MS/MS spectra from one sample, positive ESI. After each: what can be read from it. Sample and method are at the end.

{"spectrum": "F1", "precursor_mz": 448.2906, "precursor_charge": "1+", "masses": [97.0649, 99.0442, 123.0807, 115.0756, 95.0856, 101.0599, 113.0598, 397.3109, 121.1016, 111.0807, 107.0858, 57.0341, 169.0864, 55.0548, 81.0701, 109.0652, 99.0808, 415.3214, 69.0703, 109.1015, 95.0493, 125.0603, 137.0968, 59.0497, 119.0861, 71.0495, 83.0858, 157.0863], "heights": [100, 73, 59, 51, 37, 36, 36, 30, 24, 19, 19, 18, 18, 17, 16, 16, 15, 14, 14, 14, 14, 13, 13, 13, 12, 12, 11, 11], "label": ["C6H9O+", "C5H7O2+", "", "C6H11O2+", "C7H11+", "C5H9O2+", "C6H9O2+", "", "", "C7H11O+", "C8H11+", "C3H5O+", "C9H13O3+", "C4H7+", "C6H9+", "C7H9O+", "C6H11O+", "", "C5H9+", "C8H13+", "C6H7O+", "C7H9O2+", "C9H13O+", "C3H7O+", "C9H11+", "C4H7O+", "C6H11+", "C8H13O3+"]}
Annotation: Likely formula C22H38O8 ([M+NH4]+, ion C22H42NO8+). RT = 4.4 min

{"spectrum": "F2", "precursor_mz": 357.2795, "precursor_charge": "1+", "masses": [357.2791, 121.1014, 95.0856, 97.0648, 85.0286, 109.1014, 113.0599, 90.9767, 123.0807, 135.1172, 137.0964, 149.1328, 111.0806, 81.0700, 107.0857, 83.0857, 147.1171, 99.0442, 119.0857, 161.1326, 323.2216, 101.0599, 295.2265, 220.9351, 125.0963, 69.0702, 133.1015, 151.1118], "heights": [100, 69, 67, 63, 62, 59, 56, 56, 51, 47, 44, 43, 42, 41, 34, 33, 32, 31, 30, 29, 27, 25, 24, 23, 22, 22, 21, 20], "label": ["C24H37O2+ (precursor)", "", "C7H11+", "C6H9O+", "C4H5O2+", "C8H13+", "C6H9O2+", "", "", "C10H15+", "C9H13O+", "C11H17+", "C7H11O+", "C6H9+", "C8H11+", "C6H11+", "C11H15+", "C5H7O2+", "C9H11+", "C12H17+", "", "C5H9O2+", "", "", "C8H13O+", "C5H9+", "C10H13+", "C10H15O+"]}
Annotation: Composition C24H37O2+; not identified further. RT = 4.4 min

{"spectrum": "F3", "precursor_mz": 376.1970, "precursor_charge": "1+", "masses": [97.0649, 113.0599, 99.0441, 101.0598, 115.0755, 123.0807, 109.0650, 111.0442, 95.0856, 111.0806, 81.0701, 121.1014, 99.0806, 109.1013, 85.0285, 93.0699, 137.0968, 131.0709, 59.0497, 69.0704, 125.0602, 67.0547, 83.0858, 55.0549, 57.0341, 73.0652, 79.0545, 123.1171], "heights": [100, 65, 64, 45, 42, 41, 41, 38, 37, 34, 33, 30, 25, 24, 24, 23, 21, 21, 20, 19, 18, 17, 17, 16, 15, 14, 14, 13], "label": ["C6H9O+", "C6H9O2+", "C5H7O2+", "C5H9O2+", "C6H11O2+", "", "C7H9O+", "C6H7O2+", "C7H11+", "C7H11O+", "C6H9+", "", "C6H11O+", "C8H13+", "C4H5O2+", "C7H9+", "C9H13O+", "C6H11O3+", "C3H7O+", "C5H9+", "C7H9O2+", "C5H7+", "C6H11+", "C4H7+", "C3H5O+", "C4H9O+", "C6H7+", "C9H15+"]}
Annotation: Likely formula C17H26O8 ([M+NH4]+, ion C17H30NO8+). RT = 4.4 min

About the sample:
Source: Mus musculus
MS platform: Q Exactive
Preparation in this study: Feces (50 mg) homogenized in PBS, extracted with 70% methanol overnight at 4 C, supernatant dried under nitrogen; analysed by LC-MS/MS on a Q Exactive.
Run details: treatment: mono-colonized with Parabacteroides goldsteinii; material: feces
Project: Mono-Colonized GF Reporter Mice
